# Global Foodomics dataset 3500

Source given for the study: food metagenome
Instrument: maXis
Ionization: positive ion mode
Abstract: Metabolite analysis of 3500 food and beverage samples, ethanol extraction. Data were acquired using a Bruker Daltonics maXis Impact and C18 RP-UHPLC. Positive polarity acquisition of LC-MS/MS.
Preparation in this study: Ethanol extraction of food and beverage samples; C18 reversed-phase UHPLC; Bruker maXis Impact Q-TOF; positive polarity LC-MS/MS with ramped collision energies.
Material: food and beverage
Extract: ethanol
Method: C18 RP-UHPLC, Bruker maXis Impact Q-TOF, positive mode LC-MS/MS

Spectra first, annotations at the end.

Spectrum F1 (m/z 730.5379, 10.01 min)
• 184.074 <999> <C5H15NO4P+>
• 730.532 <180> <C40H77NO8P+ precursor>
• 185.077 <66>
• 727.506 <63>
• 728.506 <52>
• 376.265 <27>
• 86.097 <26>
• 306.280 <25>
Spectrum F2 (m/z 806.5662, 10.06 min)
• 184.074 <999> <C5H15NO4P+>
• 804.550 <124>
• 806.565 <119> <C46H81NO8P+ precursor>
• 146.981 <110>
• 621.485 <88> <C34H70O7P+>
• 745.479 <67>
• 185.076 <62>
• 622.488 <49>
• 746.477 <35>
• 599.505 <25>
Spectrum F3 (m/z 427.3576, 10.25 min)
• 165.091 <999> <C10H13O2+>
• 205.124 <161>
• 219.139 <106> <C14H19O2+>
• 177.091 <82> <C11H13O2+>
• 95.086 <74> <C7H11+>
• 427.358 <69> <C29H47O2+ precursor>
• 191.104 <62>
• 166.094 <61>
• 149.097 <55> <C10H13O+>
• 163.114 <53>
• 177.131 <51>
• 83.086 <50> <C6H11+>
• 175.112 <46> <C12H15O+>
• 206.126 <45>
• 201.129 <44>
• 203.109 <43>
Spectrum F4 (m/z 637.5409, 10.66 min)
• 637.541 <999> <C39H73O6+ precursor>
• 339.290 <636> <C21H39O3+>
• 355.285 <416> <C21H39O4+>
• 619.531 <281> <C39H71O5+>
• 263.237 <266> <C18H31O+>
• 135.117 <227> <C10H15+>
• 245.226 <220> <C18H29+>
• 141.127 <217> <C9H17O+>
• 109.101 <200> <C8H13+>
• 265.252 <186>
• 340.294 <185>
• 155.142 <184>
• 95.087 <183> <C7H11+>
• 123.116 <171>
• 121.102 <146> <C9H13+>
• 281.247 <144> <C18H33O2+>
• 299.259 <141> <C18H35O3+>
• 356.286 <134>
• 81.070 <132> <C6H9+>
• 247.244 <126>
• 133.103 <122>
• 253.252 <121> <C17H33O+>
• 337.274 <100> <C21H37O3+>
• 107.086 <100> <C8H11+>
• 149.132 <94> <C11H17+>
• 111.118 <93> <C8H15+>
• 175.149 <90> <C13H19+>
• 147.115 <89>
• 634.506 <88>
• 620.536 <86>
• 83.086 <80> <C6H11+>
• 97.101 <77> <C7H13+>
• 151.149 <75> <C11H19+>
• 264.240 <75>
• 165.164 <75> <C12H21+>
• 163.147 <73>
Spectrum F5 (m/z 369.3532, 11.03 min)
• 147.117 <999> <C11H15+>
• 161.133 <657> <C12H17+>
• 135.117 <384> <C10H15+>
• 109.102 <364> <C8H13+>
• 369.353 <326> <C27H45+ precursor>
• 149.133 <241> <C11H17+>
• 133.102 <235> <C10H13+>
• 215.181 <235>
• 123.117 <221> <C9H15+>
• 121.101 <213> <C9H13+>
• 105.071 <213> <C8H9+>
• 119.086 <206> <C9H11+>
• 175.150 <202>
• 107.086 <202> <C8H11+>
• 95.085 <191> <C7H11+>
• 201.163 <184>
• 148.120 <183>
• 159.117 <163> <C12H15+>
• 189.164 <150> <C14H21+>
• 145.101 <144> <C11H13+>
• 203.180 <136> <C15H23+>
• 229.193 <101>
• 93.068 <100>
• 187.150 <96>
• 243.213 <94>
• 163.145 <90>
• 162.136 <90>
• 173.135 <85>
• 259.244 <84> <C19H31+>
• 81.070 <82> <C6H9+>
• 257.224 <75>
• 176.150 <62>
• 193.193 <60>
• 91.056 <58>
• 110.105 <54>
• 137.131 <54>

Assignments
F1 (730.5379): Lipid: PC 32:2 (C40H76NO8P, [M+H]+).
F2 (806.5662): Ion C46H81NO8P+, likely [M+H]+ of C46H80NO8P; structure open. Estimated probability 0.94.
F3 (427.3576): Composition C29H47O2+; not identified further. Estimated probability 0.94.
Candidates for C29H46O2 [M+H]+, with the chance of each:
CC(C)=CCCC(C)=CCCC(C)CCCC1(C)CCc2c(C)c(O)c(C)c(C)c2O1 48%
something else 52%
F4 (637.5409): Composition C39H73O6+; not identified further.
F5 (369.3532): Composition C27H45+; not identified further.
